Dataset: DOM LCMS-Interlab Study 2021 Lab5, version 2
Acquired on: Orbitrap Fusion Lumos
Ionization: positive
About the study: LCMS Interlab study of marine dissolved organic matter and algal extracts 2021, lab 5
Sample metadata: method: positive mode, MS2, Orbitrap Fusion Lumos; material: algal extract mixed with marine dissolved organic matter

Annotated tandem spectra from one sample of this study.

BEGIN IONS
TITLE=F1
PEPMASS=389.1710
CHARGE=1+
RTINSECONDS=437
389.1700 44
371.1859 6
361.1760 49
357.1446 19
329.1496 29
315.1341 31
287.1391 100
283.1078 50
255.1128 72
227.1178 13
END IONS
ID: Likely formula C20H24N2O6 ([M+H]+, ion C20H25N2O6+).
Peak formulas, by exact mass: 227.1178 = C14H15N2O+ (loss of C6H10O5) | 255.1128 = C15H15N2O2+ (loss of C5H10O4) | 283.1078 = C16H15N2O3+ (loss of C4H10O3) | 287.1391 = C16H19N2O3+ (loss of C4H6O3) | 315.1341 = C17H19N2O4+ (loss of C3H6O2) | 329.1496 = C18H21N2O4+ (loss of C2H4O2) | 357.1446 = C19H21N2O5+ (loss of CH4O) | 361.1760 = C19H25N2O5+ (loss of CO) | 389.1700 = C20H25N2O6+ precursor

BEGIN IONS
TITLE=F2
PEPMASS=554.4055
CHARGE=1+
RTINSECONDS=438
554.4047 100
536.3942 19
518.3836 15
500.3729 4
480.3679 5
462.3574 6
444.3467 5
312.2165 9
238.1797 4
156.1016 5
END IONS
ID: Composition C31H56NO7+; not identified further.
Peak formulas, by exact mass: 156.1016 = C8H14NO2+ | 238.1797 = C14H24NO2+ | 312.2165 = C17H30NO4+ | 444.3467 = C28H46NO3+ (loss of C3H10O4) | 462.3574 = C28H48NO4+ (loss of C3H8O3) | 480.3679 = C28H50NO5+ (loss of C3H6O2) | 500.3729 = C31H50NO4+ (loss of 3 H2O) | 518.3836 = C31H52NO5+ (loss of 2 H2O) | 536.3942 = C31H54NO6+ (loss of H2O) | 554.4047 = C31H56NO7+ precursor

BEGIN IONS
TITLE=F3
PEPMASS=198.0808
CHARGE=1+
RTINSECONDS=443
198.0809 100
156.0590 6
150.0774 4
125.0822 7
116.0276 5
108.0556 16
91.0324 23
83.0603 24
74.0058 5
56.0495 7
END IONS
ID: Composition C7H12N5S+; not identified further. Likely class: Triazines.
Peak formulas, by exact mass: 56.0495 = C3H6N+ (loss of C4H6N4S) | 74.0058 = C2H4NS+ (loss of C5H8N4) | 83.0603 = C4H7N2+ (loss of C3H5N3S) | 91.0324 = C2H7N2S+ (loss of C5H5N3) | 108.0556 = C5H6N3+ (loss of C2H6N2S) | 116.0276 = C3H6N3S+ (loss of C4H6N2) | 125.0822 = C5H9N4+ (loss of C2H3NS) | 150.0774 = C6H8N5+ (loss of CH4S) | 156.0590 = C6H10N3S+ (loss of CH2N2) | 198.0809 = C7H12N5S+ precursor

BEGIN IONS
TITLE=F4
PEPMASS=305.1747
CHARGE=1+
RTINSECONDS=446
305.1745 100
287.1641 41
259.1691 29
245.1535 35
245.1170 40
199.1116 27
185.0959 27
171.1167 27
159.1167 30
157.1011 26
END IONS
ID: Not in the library, but it fragments like parthenolide (C=C1C(=O)OC2C1CCC(C)=CCCC1(C)OC21) offset by +56.0262 = +C3H4O. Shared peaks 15, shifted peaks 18. Ion C18H25O4+, neutral C18H24O4. The scaffold is a hypothesis.
Peak formulas, by exact mass: 157.1011 = C12H13+ (loss of C6H12O4) | 159.1167 = C12H15+ (loss of C6H10O4) | 171.1167 = C13H15+ (loss of C5H10O4) | 185.0959 = C13H13O+ (loss of C5H12O3) | 199.1116 = C14H15O+ (loss of C4H10O3) | 245.1170 = C15H17O3+ (loss of C3H8O) | 245.1535 = C16H21O2+ (loss of C2H4O2) | 259.1691 = C17H23O2+ (loss of CH2O2) | 287.1641 = C18H23O3+ (loss of H2O) | 305.1745 = C18H25O4+ precursor

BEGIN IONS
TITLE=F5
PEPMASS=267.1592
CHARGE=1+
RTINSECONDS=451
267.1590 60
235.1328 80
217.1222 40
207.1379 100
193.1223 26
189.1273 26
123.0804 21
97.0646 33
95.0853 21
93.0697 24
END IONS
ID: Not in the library, but it fragments like Methyl jasmonate (CCC=CCC1C(=O)CCC1CC(=O)OC) offset by +42.0106 = +C2H2O. (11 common, 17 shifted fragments) Ion C15H23O4+, neutral C15H22O4. Treat the relationship as a lead only.
Peak formulas, by exact mass: 93.0697 = C7H9+ (loss of C8H14O4) | 95.0853 = C7H11+ (loss of C8H12O4) | 97.0646 = C6H9O+ (loss of C9H14O3) | 123.0804 = C8H11O+ (loss of C7H12O3) | 189.1273 = C13H17O+ (loss of C2H6O3) | 193.1223 = C12H17O2+ (loss of C3H6O2) | 207.1379 = C13H19O2+ (loss of C2H4O2) | 217.1222 = C14H17O2+ (loss of CH6O2) | 235.1328 = C14H19O3+ (loss of CH4O) | 267.1590 = C15H23O4+ precursor

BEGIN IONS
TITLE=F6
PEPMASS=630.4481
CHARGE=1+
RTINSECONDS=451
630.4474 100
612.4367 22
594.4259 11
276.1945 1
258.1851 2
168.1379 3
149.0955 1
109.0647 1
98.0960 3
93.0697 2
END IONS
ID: Likely formula C36H59N3O6 ([M+H]+, ion C36H60N3O6+).
Peak formulas, by exact mass: 93.0697 = C7H9+ | 98.0960 = C6H12N+ | 109.0647 = C7H9O+ | 149.0955 = C10H13O+ | 168.1379 = C10H18NO+ | 258.1851 = C17H24NO+ | 276.1945 = C17H26NO2+ | 594.4259 = C36H56N3O4+ (loss of 2 H2O) | 612.4367 = C36H58N3O5+ (loss of H2O) | 630.4474 = C36H60N3O6+ precursor

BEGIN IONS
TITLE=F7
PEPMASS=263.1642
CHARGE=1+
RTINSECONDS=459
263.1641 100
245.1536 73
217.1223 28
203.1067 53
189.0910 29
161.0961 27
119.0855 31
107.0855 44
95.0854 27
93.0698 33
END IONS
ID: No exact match. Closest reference: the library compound, C=CC(C)(O)CCC=C(C)C1CC=C(C)C(=O)O1 ([M+H-H2O]+ 233.1536), shifted by +30.0106 (+CH2O). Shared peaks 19, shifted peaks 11. That gives C16H23O3+. The formula is firmer than the structure.
Peak formulas, by exact mass: 93.0698 = C7H9+ (loss of C9H14O3) | 95.0854 = C7H11+ (loss of C9H12O3) | 107.0855 = C8H11+ (loss of C8H12O3) | 119.0855 = C9H11+ (loss of C7H12O3) | 161.0961 = C11H13O+ (loss of C5H10O2) | 189.0910 = C12H13O2+ (loss of C4H10O) | 203.1067 = C13H15O2+ (loss of C3H8O) | 217.1223 = C14H17O2+ (loss of C2H6O) | 245.1536 = C16H21O2+ (loss of H2O) | 263.1641 = C16H23O3+ precursor

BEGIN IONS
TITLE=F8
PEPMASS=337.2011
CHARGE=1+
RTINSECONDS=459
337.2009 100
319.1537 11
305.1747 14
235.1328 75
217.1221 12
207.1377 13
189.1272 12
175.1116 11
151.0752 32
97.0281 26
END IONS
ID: Composition C19H29O5+; not identified further.
Peak formulas, by exact mass: 97.0281 = C5H5O2+ | 151.0752 = C9H11O2+ (loss of C10H18O3) | 175.1116 = C12H15O+ (loss of C7H14O4) | 189.1272 = C13H17O+ (loss of C6H12O4) | 207.1377 = C13H19O2+ (loss of C6H10O3) | 217.1221 = C14H17O2+ (loss of C5H12O3) | 235.1328 = C14H19O3+ (loss of C5H10O2) | 305.1747 = C18H25O4+ (loss of CH4O) | 337.2009 = C19H29O5+ precursor
